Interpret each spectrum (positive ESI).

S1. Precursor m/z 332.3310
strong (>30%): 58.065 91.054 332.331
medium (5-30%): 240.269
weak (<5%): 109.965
[M]+ of C23H42N: Benzyl-dimethyl-tetradecylammonium, CCCCCCCCCCCCCC[N+](C)(C)Cc1ccccc1, or an isomer much like it. Likely class: Benzene and substituted derivatives. Retention 16.8 min. Energy setting: 50.
Peak assignments: 332.331 precursor; 240.269 C16H34N+ (loss of C7H8); 91.054 C7H7+; 58.065 C3H8N+
Structure candidates for C23H42N [M]+, most likely first: Benzyl-dimethyl-tetradecylammonium, CCCCCCCCCCCCCC[N+](C)(C)Cc1ccccc1 (0.96); not listed (0.04)

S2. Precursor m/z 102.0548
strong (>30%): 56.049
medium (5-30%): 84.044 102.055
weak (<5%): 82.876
Composition C4H8NO2+; not identified further. May be an in-source fragment. Retention 16.8 min. Energy setting: 50.
Peak assignments: 102.055 precursor; 84.044 C4H6NO+ (loss of H2O); 56.049 C3H6N+ (loss of CH2O2)

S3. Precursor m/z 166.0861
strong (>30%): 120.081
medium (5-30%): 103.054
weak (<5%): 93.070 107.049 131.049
[M+H]+, C9H11NO2, NC(Cc1ccccc1)C(=O)O, Phenylalanine [level 2]. Compound class: Organic acids and derivatives / Carboxylic acids and derivatives. Retention 16.8 min. Energy setting: 50.
Peak assignments: 131.049 C9H7O+ (loss of H2O + NH3); 120.081 C8H10N+ (loss of CH2O2); 107.049 C7H7O+ (loss of C2H5NO); 103.054 C8H7+ (loss of CH5NO2); 93.070 C7H9+ (loss of C2H3NO2)

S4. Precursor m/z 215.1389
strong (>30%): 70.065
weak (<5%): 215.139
C10H19N2O3+; most likely C10H18N2O3 as [M+H]+. No structure assigned. Likely class: Carboxylic acids and derivatives. Retention 16.8 min. Energy setting: 50.
Peak assignments: 215.139 precursor; 70.065 C4H8N+

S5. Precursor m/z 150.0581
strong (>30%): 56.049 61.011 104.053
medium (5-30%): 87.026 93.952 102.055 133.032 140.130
[M+H]+, C5H11NO2S, C(CC(N)C(=O)O)SC, Methionine [level 2]. (Organic acids and derivatives / Carboxylic acids and derivatives). Retention 16.8 min. Energy setting: 50.
Peak assignments: 133.032 C5H9O2S+ (loss of NH3); 104.053 C4H10NS+ (loss of CH2O2); 102.055 C4H8NO2+ (loss of CH4S); 61.011 C2H5S+ (loss of C3H7NO2); 56.049 C3H6N+ (loss of C2H6O2S)

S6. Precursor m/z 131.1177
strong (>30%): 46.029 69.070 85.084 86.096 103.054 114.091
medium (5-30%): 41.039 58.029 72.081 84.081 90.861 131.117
C6H15N2O+; most likely C6H14N2O as [M+H]+. No structure assigned. Likely class: Carboxylic acids and derivatives. Retention 16.8 min. Energy setting: 50.
Peak assignments: 131.117 precursor; 114.091 C6H12NO+ (loss of NH3); 86.096 C5H12N+ (loss of CH3NO); 84.081 C5H10N+ (loss of CH5NO); 72.081 C4H10N+ (loss of C2H5NO); 69.070 C5H9+ (loss of CH6N2O); 58.029 C2H4NO+ (loss of C4H11N); 46.029 CH4NO+ (loss of C5H11N); 41.039 C3H5+ (loss of C3H10N2O)
Structure candidates for C6H14N2O [M+H]+, most likely first: N-(5-aminopentyl)formamide, NCCCCCNC=O (0.45); not listed (0.55)

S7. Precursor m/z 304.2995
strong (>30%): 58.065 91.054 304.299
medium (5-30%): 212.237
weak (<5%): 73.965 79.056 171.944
[M]+ of C21H38N: Benzododecinium, CCCCCCCCCCCC[N+](C)(C)Cc1ccccc1, or an isomer much like it. Likely class: Benzene and substituted derivatives. Retention 16.8 min. Energy setting: 50.
Peak assignments: 304.299 precursor; 212.237 C14H30N+ (loss of C7H8); 91.054 C7H7+; 58.065 C3H8N+
Structure candidates for C21H38N [M]+, most likely first: Benzododecinium, CCCCCCCCCCCC[N+](C)(C)Cc1ccccc1 (0.97); not listed (0.03)

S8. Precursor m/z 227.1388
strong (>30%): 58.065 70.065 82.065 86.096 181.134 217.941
C11H19N2O3+; most likely C11H18N2O3 as [M+H]+. No structure assigned. Likely class: Carboxylic acids and derivatives. Retention 16.8 min. Energy setting: 50.
Peak assignments: 181.134 C10H17N2O+ (loss of CH2O2); 86.096 C5H12N+; 82.065 C5H8N+; 70.065 C4H8N+; 58.065 C3H8N+

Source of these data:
Organism: Escherichia coli
Mass spectrometer: Thermo Orbitrap Exploris 240
This injection: dose: 4x MIC; material: culture supernatant; strain: clinical isolate; time: 0 h
Project: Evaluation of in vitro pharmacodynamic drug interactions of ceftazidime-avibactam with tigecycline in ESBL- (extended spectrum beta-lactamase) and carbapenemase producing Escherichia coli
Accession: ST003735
